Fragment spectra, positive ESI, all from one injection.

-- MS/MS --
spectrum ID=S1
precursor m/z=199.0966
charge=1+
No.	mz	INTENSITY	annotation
1	83.0497	20	C5H7O+ (C5H8O3 lost)
2	83.0861	17	C6H11+ (C4H4O4 lost)
3	93.0703	10	C7H9+ (C3H6O4 lost)
4	95.0860	11	C7H11+ (C3H4O4 lost)
5	97.0652	6	C6H9O+ (C4H6O3 lost)
6	97.1016	8	C7H13+ (C3H2O4 lost)
7	107.0858	17	C8H11+ (C2H4O4 lost)
8	109.1014	9	C8H13+ (C2H2O4 lost)
9	111.0807	17	C7H11O+ (C3H4O3 lost)
10	121.0650	10	C8H9O+ (C2H6O3 lost)
11	123.0442	7	C7H7O2+ (C3H8O2 lost)
12	123.0806	5
13	125.0962	100	C8H13O+ (C2H2O3 lost)
14	135.0804	22
15	137.0961	5	C9H13O+ (CH2O3 lost)
16	139.0753	16	C8H11O2+ (C2H4O2 lost)
17	143.0338	6	C6H7O4+ (C4H8 lost)
18	153.0909	66	C9H13O2+ (CH2O2 lost)
19	163.0753	6	C10H11O2+ (2 H2O lost)
20	171.1016	11	C9H15O3+ (CO lost)
21	181.0858	22	C10H13O3+ (H2O lost)
22	199.0965	31	precursor
Annotation: The ion is C10H15O4+. Elutes at 280 s.

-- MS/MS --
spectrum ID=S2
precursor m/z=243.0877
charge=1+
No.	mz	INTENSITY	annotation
1	86.0969	4
2	109.0650	1
3	119.0857	1	C9H11+ (C3N4O2 lost)
4	123.0805	1
5	137.0960	1
6	139.0753	1
7	161.0959	1
8	165.0909	1
9	169.0865	1
10	172.0867	17	C10H10N3+ (C2HNO2 lost)
11	174.1026	1
12	179.1066	2
13	183.1020	1
14	190.0972	1
15	197.1172	1
16	198.0659	2	C11H8N3O+ (CH3NO lost)
17	200.0816	4	C11H10N3O+ (HNCO lost)
18	207.1013	2
19	216.0765	15	C11H10N3O2+ (HCN lost)
20	218.0923	1
21	225.1115	1
22	243.0875	100	precursor
Annotation: lumichrome, Cc1cc2nc3[nH]c(=O)[nH]c(=O)c3nc2cc1C or a close isomer (C12H10N4O2, [M+H]+). Class: Pteridines and derivatives. Elutes at 281 s.
Candidates for C12H10N4O2 [M+H]+, with the chance of each: lumichrome, Cc1cc2nc3[nH]c(=O)[nH]c(=O)c3nc2cc1C (45%); other (55%)

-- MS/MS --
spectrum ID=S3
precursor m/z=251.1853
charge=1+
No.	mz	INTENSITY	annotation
1	95.0497	5	C6H7O+ (C6H20O4 lost)
2	99.0810	8	C6H11O+ (C6H16O4 lost)
3	109.0652	5	C7H9O+ (C5H18O4 lost)
4	117.0914	100	C6H13O2+ (C6H14O3 lost)
5	121.0651	5	C8H9O+ (C4H18O4 lost)
6	135.1017	5	C6H15O3+ (C6H12O2 lost)
7	145.1014	7
8	149.0963	6
9	159.1170	5
10	163.1118	6	C11H15O+ (CH12O4 lost)
11	173.0961	7
12	175.1330	11	C9H19O3+ (C3H8O2 lost)
13	177.0907	6
14	187.1118	8
15	191.0820	17
16	191.1072	10
17	205.1221	11
18	209.1171	5
19	215.1065	5
20	233.0925	7
21	233.1181	13
22	251.1857	21	precursor
Annotation: Likely formula C12H26O5 ([M+H]+, ion C12H27O5+). Class: Organooxygen compounds. Elutes at 284 s.

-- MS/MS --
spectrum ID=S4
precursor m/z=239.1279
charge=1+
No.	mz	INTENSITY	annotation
1	95.0496	13	C6H7O+ (C7H12O3 lost)
2	105.0702	10	C8H9+ (C5H10O4 lost)
3	107.0858	13	C8H11+ (C5H8O4 lost)
4	109.0651	17	C7H9O+ (C6H10O3 lost)
5	119.0857	14	C9H11+ (C4H8O4 lost)
6	121.1013	9
7	123.0806	13
8	133.1012	19
9	135.0805	12
10	137.0597	17
11	137.0960	13	C9H13O+ (C4H6O3 lost)
12	139.0753	14	C8H11O2+ (C5H8O2 lost)
13	147.1168	10	C11H15+ (C2H4O4 lost)
14	151.1117	22	C10H15O+ (C3H4O3 lost)
15	155.0702	27
16	161.0960	23	C11H13O+ (C2H6O3 lost)
17	175.1117	24	C12H15O+ (CH2O2 + H2O lost)
18	179.1066	60	C11H15O2+ (C2H4O2 lost)
19	193.1223	35	C12H17O2+ (CH2O2 lost)
20	203.1065	15	C13H15O2+ (2 H2O lost)
21	221.1170	95	C13H17O3+ (H2O lost)
22	239.1272	100	precursor
Annotation: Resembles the [M+H-H2O]+ spectrum of artemisinin (CC1CCC2C(C)C(=O)OC3OC4(C)CCC1C32OO4, m/z 265.1434); the precursor differs by -C2H2. (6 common, 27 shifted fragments) That gives C13H19O4+. The link is tentative. Elutes at 284 s.

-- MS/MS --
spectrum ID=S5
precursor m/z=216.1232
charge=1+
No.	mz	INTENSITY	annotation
1	83.0860	52	C6H11+ (C4H7NO4 lost)
2	97.0651	66	C6H9O+ (C4H9NO3 lost)
3	107.0858	13	C8H11+ (C2H7NO4 lost)
4	109.0650	30	C7H9O+ (C3H9NO3 lost)
5	111.0806	6	C7H11O+ (C3H7NO3 lost)
6	125.0961	19	C8H13O+ (C2H5NO3 lost)
7	135.0804	4
8	141.0544	100	C7H9O3+ (C3H9NO lost)
9	153.0908	16	C9H13O2+ (CH5NO2 lost)
10	163.0751	10	C10H11O2+ (2 H2O + NH3 lost)
11	171.1013	7	C9H15O3+ (CH3NO lost)
12	181.0857	12	C10H13O3+ (H2O + NH3 lost)
13	199.0963	45	C10H15O4+ (NH3 lost)
Annotation: Likely formula C10H14O4 ([M+NH4]+, ion C10H18NO4+). Elutes at 285 s.

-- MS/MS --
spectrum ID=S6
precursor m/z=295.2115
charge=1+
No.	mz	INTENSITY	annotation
1	83.0498	4	C5H7O+
2	101.0602	9	C5H9O2+ (C9H22O4 lost)
3	103.0758	100	C5H11O2+ (C9H20O4 lost)
4	115.0757	5	C6H11O2+ (C8H20O4 lost)
5	117.0913	40	C6H13O2+ (C8H18O4 lost)
6	161.1173	20	C8H17O3+ (C6H14O3 lost)
7	179.1278	6	C8H19O4+ (C6H12O2 lost)
8	295.2108	7	precursor
Annotation: Likely formula C14H30O6 ([M+H]+, ion C14H31O6+). Class: Organooxygen compounds. Elutes at 285 s.
Candidates for C14H30O6 [M+H]+, with the chance of each: CC(O)COC(C)COC(C)COC(C)COCCO (in silico) (14%); CC(O)COCC(C)OCCOC(C)COCC(C)O (3%); other (83%)

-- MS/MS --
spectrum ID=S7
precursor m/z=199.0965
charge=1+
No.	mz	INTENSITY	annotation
1	79.0548	6	C6H7+ (C4H8O4 lost)
2	83.0497	18	C5H7O+ (C5H8O3 lost)
3	83.0860	34	C6H11+ (C4H4O4 lost)
4	93.0703	9	C7H9+ (C3H6O4 lost)
5	97.0652	100	C6H9O+ (C4H6O3 lost)
6	107.0858	19	C8H11+ (C2H4O4 lost)
7	109.0651	41	C7H9O+ (C3H6O3 lost)
8	111.0807	18	C7H11O+ (C3H4O3 lost)
9	125.0962	15	C8H13O+ (C2H2O3 lost)
10	135.0804	14
11	139.0753	7	C8H11O2+ (C2H4O2 lost)
12	141.0545	33	C7H9O3+ (C3H6O lost)
13	153.0909	16	C9H13O2+ (CH2O2 lost)
14	163.0752	27	C10H11O2+ (2 H2O lost)
15	163.1114	4
16	181.0858	16	C10H13O3+ (H2O lost)
17	181.1217	5
18	199.0966	6	precursor
Annotation: The ion is C10H15O4+. Elutes at 286 s.

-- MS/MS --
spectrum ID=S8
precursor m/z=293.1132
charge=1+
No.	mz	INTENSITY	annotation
1	110.0603	5	C6H8NO+ (C8H9NO4 lost)
2	138.0550	6	C7H8NO2+ (C7H9NO3 lost)
3	138.0913	12	C8H12NO+ (C6H5NO4 lost)
4	156.0654	5	C7H10NO3+ (C7H7NO2 lost)
5	162.0912	6	C10H12NO+ (C4H5NO4 lost)
6	190.0862	100	C11H12NO2+ (C3H5NO3 lost)
7	204.1018	25	C12H14NO2+ (C2H3NO3 lost)
8	232.0966	5	C13H14NO3+ (CH3NO2 lost)
9	275.1015	5
10	293.1120	6	precursor
Annotation: Likely formula C14H16N2O5 ([M+H]+, ion C14H17N2O5+). Elutes at 286 s.

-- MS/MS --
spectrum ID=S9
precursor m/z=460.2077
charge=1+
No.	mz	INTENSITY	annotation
1	152.0706	4	C8H10NO2+
2	243.1129	7	C14H15N2O2+
3	261.1234	12	C14H17N2O3+ (C9H13NO4 lost)
4	285.1233	8	C16H17N2O3+ (C7H13NO4 lost)
5	289.1182	5	C15H17N2O4+ (C8H13NO3 lost)
6	303.1339	100	C16H19N2O4+ (C7H11NO3 lost)
7	305.1494	11	C16H21N2O4+ (C7H9NO3 lost)
8	424.1866	9	C23H26N3O5+ (2 H2O lost)
9	460.2078	23	precursor
Annotation: Level 4: C23H29N3O7 | [M+H]+. Elutes at 287 s.

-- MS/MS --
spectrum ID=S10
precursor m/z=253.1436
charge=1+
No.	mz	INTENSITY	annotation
1	83.0497	16	C5H7O+ (C9H14O3 lost)
2	97.0288	82	C5H5O2+ (C9H16O2 lost)
3	99.0444	28	C5H7O2+ (C9H14O2 lost)
4	111.0807	14	C7H11O+ (C7H10O3 lost)
5	115.0391	22	C5H7O3+ (C9H14O lost)
6	119.0857	13	C9H11+ (C5H10O4 lost)
7	121.0649	69	C8H9O+ (C6H12O3 lost)
8	121.1012	14
9	123.0805	15
10	149.0960	15
11	153.0908	19	C9H13O2+ (C5H8O2 lost)
12	165.0908	16	C10H13O2+ (C4H8O2 lost)
13	175.1116	19	C12H15O+ (C2H6O3 lost)
14	179.1064	43	C11H15O2+ (C3H6O2 lost)
15	189.1272	20	C13H17O+ (CH2O2 + H2O lost)
16	193.0856	19	C11H13O3+ (C3H8O lost)
17	193.1221	16	C12H17O2+ (C2H4O2 lost)
18	195.1014	100	C11H15O3+ (C3H6O lost)
19	207.1013	28	C12H15O3+ (C2H6O lost)
20	217.1220	26	C14H17O2+ (2 H2O lost)
21	235.1324	50	C14H19O3+ (H2O lost)
22	253.1427	79	precursor
Annotation: Likely formula C14H20O4 ([M+H]+, ion C14H21O4+). Elutes at 290 s.

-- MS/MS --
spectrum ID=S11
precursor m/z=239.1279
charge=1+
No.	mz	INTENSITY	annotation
1	83.0497	25	C5H7O+ (C8H12O3 lost)
2	97.0652	39	C6H9O+ (C7H10O3 lost)
3	109.0651	28	C7H9O+ (C6H10O3 lost)
4	109.1015	43
5	121.0650	67	C8H9O+ (C5H10O3 lost)
6	123.0806	28
7	125.0599	28	C7H9O2+ (C6H10O2 lost)
8	125.0962	28
9	133.1012	55
10	135.0804	26
11	137.0961	58	C9H13O+ (C4H6O3 lost)
12	139.0753	52	C8H11O2+ (C5H8O2 lost)
13	151.1117	37	C10H15O+ (C3H4O3 lost)
14	161.0960	66	C11H13O+ (C2H6O3 lost)
15	167.0702	30
16	175.1117	42	C12H15O+ (CH2O2 + H2O lost)
17	179.1065	98	C11H15O2+ (C2H4O2 lost)
18	181.0858	45	C10H13O3+ (C3H6O lost)
19	193.1222	59	C12H17O2+ (CH2O2 lost)
20	203.1065	46	C13H15O2+ (2 H2O lost)
21	221.1169	100	C13H17O3+ (H2O lost)
22	239.1268	84	precursor
Annotation: Level 3: related to the [M+H-H2O]+ ion of artemisinin, CC1CCC2C(C)C(=O)OC3OC4(C)CCC1C32OO4, with -C2H2 (-26.0157 Da). (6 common, 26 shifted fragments) Ion formula C13H19O4+. The formula is firmer than the structure. Elutes at 290 s.

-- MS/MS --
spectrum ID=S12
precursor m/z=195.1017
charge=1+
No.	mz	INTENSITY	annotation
1	83.0497	21	C5H7O+ (C6H8O2 lost)
2	93.0703	14	C7H9+ (C4H6O3 lost)
3	95.0496	7	C6H7O+ (C5H8O2 lost)
4	107.0858	24	C8H11+ (C3H4O3 lost)
5	109.0651	10	C7H9O+ (C4H6O2 lost)
6	111.0443	6	C6H7O2+ (C5H8O lost)
7	121.0650	9	C8H9O+ (C3H6O2 lost)
8	121.1013	18
9	122.0966	15
10	125.0962	14	C8H13O+ (C3H2O2 lost)
11	131.0856	12	C10H11+ (CH2O2 + H2O lost)
12	135.0805	36
13	135.1168	10
14	137.0961	6	C9H13O+ (C2H2O2 lost)
15	138.0662	6
16	149.0961	50
17	153.0909	66	C9H13O2+ (C2H2O lost)
18	159.1168	6
19	177.0909	24	C11H13O2+ (H2O lost)
20	177.1031	6
21	177.1266	8
22	195.1016	100	precursor
Annotation: The ion is C11H15O3+. Co-elutes with S10, which gives this ion as a fragment: possibly formed in the source. Elutes at 290 s.

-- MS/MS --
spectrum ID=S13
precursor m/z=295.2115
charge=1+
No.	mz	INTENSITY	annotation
1	101.0602	10	C5H9O2+ (C9H22O4 lost)
2	103.0758	100	C5H11O2+ (C9H20O4 lost)
3	117.0913	23	C6H13O2+ (C8H18O4 lost)
4	161.1173	19	C8H17O3+ (C6H14O3 lost)
5	295.2109	5	precursor
Annotation: Likely formula C14H30O6 ([M+H]+, ion C14H31O6+). Class: Organooxygen compounds. Elutes at 291 s.
Candidates for C14H30O6 [M+H]+, with the chance of each: CC(O)COC(C)COC(C)COC(C)COCCO (in silico) (14%); CC(O)COCC(C)OCCOC(C)COCC(C)O (3%); other (83%)

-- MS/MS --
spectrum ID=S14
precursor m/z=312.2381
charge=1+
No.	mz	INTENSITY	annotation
1	101.0602	9	C5H9O2+
2	103.0758	100	C5H11O2+
3	117.0913	26	C6H13O2+ (C8H21NO4 lost)
4	161.1172	35	C8H17O3+ (C6H17NO3 lost)
5	175.1329	5
6	179.1278	7	C8H19O4+ (C6H15NO2 lost)
7	219.1591	9	C11H23O4+ (C3H11NO2 lost)
8	237.1696	6	C11H25O5+ (C3H9NO lost)
9	295.2115	44	C14H31O6+ (NH3 lost)
Annotation: Likely formula C14H30O6 ([M+NH4]+, ion C14H34NO6+). Elutes at 291 s.
Candidates for C14H30O6 [M+NH4]+, with the chance of each: OCCCOCCCOCCCOCCOCCCO (in silico) (10%); OCCCOCCCOCCCOCCCOCCO (in silico) (3%); other (87%)

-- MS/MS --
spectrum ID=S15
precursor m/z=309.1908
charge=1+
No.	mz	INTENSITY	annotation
1	103.0758	12	C5H11O2+
2	117.0549	100	C5H9O3+ (C9H20O4 lost)
3	131.0704	18	C6H11O3+ (C8H18O4 lost)
Annotation: Likely formula C14H28O7 ([M+H]+, ion C14H29O7+). Elutes at 293 s.

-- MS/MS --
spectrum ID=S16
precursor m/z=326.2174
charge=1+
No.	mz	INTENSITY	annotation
1	103.0757	18	C5H11O2+
2	117.0548	100	C5H9O3+
3	131.0703	42	C6H11O3+ (C8H21NO4 lost)
4	161.1171	4	C8H17O3+ (C6H15NO4 lost)
5	175.0965	4	C8H15O4+ (C6H17NO3 lost)
6	309.1905	9	C14H29O7+ (NH3 lost)
Annotation: Likely formula C14H28O7 ([M+NH4]+, ion C14H32NO7+). Elutes at 293 s.

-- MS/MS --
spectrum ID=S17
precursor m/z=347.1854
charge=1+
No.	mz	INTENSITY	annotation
1	83.0497	100	C5H7O+
2	95.0495	76	C6H7O+
3	107.0858	30	C8H11+
4	109.0650	20	C7H9O+
5	111.0443	72	C6H7O2+
6	123.0441	83	C7H7O2+
7	123.0805	26
8	135.0804	85
9	149.0960	19
10	153.0909	19	C9H13O2+ (C11H14O3 lost)
11	163.0752	23	C10H11O2+ (C10H16O3 lost)
12	171.1166	20	C13H15+ (C7H12O5 lost)
13	179.1065	67	C11H15O2+ (C9H12O3 lost)
14	187.1116	23	C13H15O+ (C7H12O4 lost)
15	189.1272	20	C13H17O+ (C7H10O4 lost)
16	199.1115	25	C14H15O+ (C6H12O4 lost)
17	205.1221	26	C13H17O2+ (C7H10O3 lost)
18	219.1377	37	C14H19O2+ (C6H8O3 lost)
19	273.1844	19	C18H25O2+ (C2H2O3 lost)
20	301.1795	18	C19H25O3+ (CH2O2 lost)
21	329.1743	40	C20H25O4+ (H2O lost)
22	347.1867	62	precursor
Annotation: The ion is C20H27O5+. Elutes at 296 s.

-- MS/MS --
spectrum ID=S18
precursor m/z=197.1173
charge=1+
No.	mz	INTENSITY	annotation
1	83.0496	6	C5H7O+ (C6H10O2 lost)
2	91.0546	4	C7H7+ (C4H10O3 lost)
3	93.0702	17	C7H9+ (C4H8O3 lost)
4	95.0494	6	C6H7O+ (C5H10O2 lost)
5	99.0443	10	C5H7O2+ (C6H10O lost)
6	105.0701	7	C8H9+ (C3H8O3 lost)
7	107.0857	33	C8H11+ (C3H6O3 lost)
8	109.0649	6	C7H9O+ (C4H8O2 lost)
9	109.1013	9	C8H13+ (C3H4O3 lost)
10	113.0598	18	C6H9O2+ (C5H8O lost)
11	119.0856	8	C9H11+ (C2H6O3 lost)
12	121.0648	5	C8H9O+ (C3H8O2 lost)
13	133.1011	37
14	135.1167	47	C10H15+ (CH2O3 lost)
15	137.0959	15	C9H13O+ (C2H4O2 lost)
16	151.1115	12	C10H15O+ (CH2O2 lost)
17	161.0958	27	C11H13O+ (2 H2O lost)
18	169.1220	9	C10H17O2+ (CO lost)
19	179.1064	93	C11H15O2+ (H2O lost)
20	197.1169	100	precursor
Annotation: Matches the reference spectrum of Loliolide. Formula C11H16O3, ion [M+H]+, structure CC1(C)CC(O)CC2(C)OC(=O)C=C12. Belongs to Organoheterocyclic compounds / Benzofurans. Elutes at 297 s.

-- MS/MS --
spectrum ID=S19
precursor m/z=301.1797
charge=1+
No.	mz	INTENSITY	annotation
1	83.0497	26	C5H7O+
2	93.0704	18	C7H9+
3	95.0496	43	C6H7O+
4	107.0859	36	C8H11+ (C11H14O3 lost)
5	109.0651	19	C7H9O+ (C12H16O2 lost)
6	111.0808	18	C7H11O+ (C12H14O2 lost)
7	119.0857	18	C9H11+ (C10H14O3 lost)
8	121.0650	18	C8H9O+ (C11H16O2 lost)
9	121.1014	19
10	123.0442	22	C7H7O2+ (C12H18O lost)
11	123.0806	24
12	135.0805	68
13	147.0804	22	C10H11O+ (C9H14O2 lost)
14	149.0961	37
15	153.0910	32	C9H13O2+ (C10H12O lost)
16	171.1167	20	C13H15+ (C6H10O3 lost)
17	179.1067	32	C11H15O2+ (C8H10O lost)
18	199.1116	22	C14H15O+ (C5H10O2 lost)
19	205.1223	23	C13H17O2+ (C6H8O lost)
20	273.1848	16	C18H25O2+ (CO lost)
21	283.1717	17
22	301.1795	100	precursor
Annotation: The ion is C19H25O3+. Elutes at 298 s.

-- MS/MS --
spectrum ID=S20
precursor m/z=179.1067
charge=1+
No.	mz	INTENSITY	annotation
1	81.0705	3	C6H9+ (C5H6O2 lost)
2	91.0547	6	C7H7+ (C4H8O2 lost)
3	93.0703	9	C7H9+ (C4H6O2 lost)
4	95.0496	6	C6H7O+ (C5H8O lost)
5	95.0860	3	C7H11+ (C4H4O2 lost)
6	105.0702	13	C8H9+ (C3H6O2 lost)
7	107.0859	20	C8H11+ (C3H4O2 lost)
8	109.0651	4	C7H9O+ (C4H6O lost)
9	109.1015	4	C8H13+ (C3H2O2 lost)
10	119.0857	11	C9H11+ (C2H4O2 lost)
11	121.0650	23	C8H9O+ (C3H6O lost)
12	123.0806	3
13	123.1170	3	C9H15+ (C2O2 lost)
14	133.0650	4	C9H9O+ (C2H6O lost)
15	133.1012	45
16	135.1168	2	C10H15+ (CO2 lost)
17	137.0598	4	C8H9O2+ (C3H6 lost)
18	137.0961	10	C9H13O+ (C2H2O lost)
19	151.0755	3	C9H11O2+ (C2H4 lost)
20	151.1118	7	C10H15O+ (CO lost)
21	161.0960	26	C11H13O+ (H2O lost)
22	179.1065	100	precursor
Annotation: The ion is C11H15O2+. Elutes at 300 s.

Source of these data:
Organism listed for the study: Bacillariophyta
Instrument: Q Exactive
Preparation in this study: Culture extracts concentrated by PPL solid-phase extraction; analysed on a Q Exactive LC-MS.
Extract: PPL solid-phase extraction
Dataset: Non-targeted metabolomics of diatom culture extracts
Tags: Diatom, Exometabolome, Environmental Metabolomics
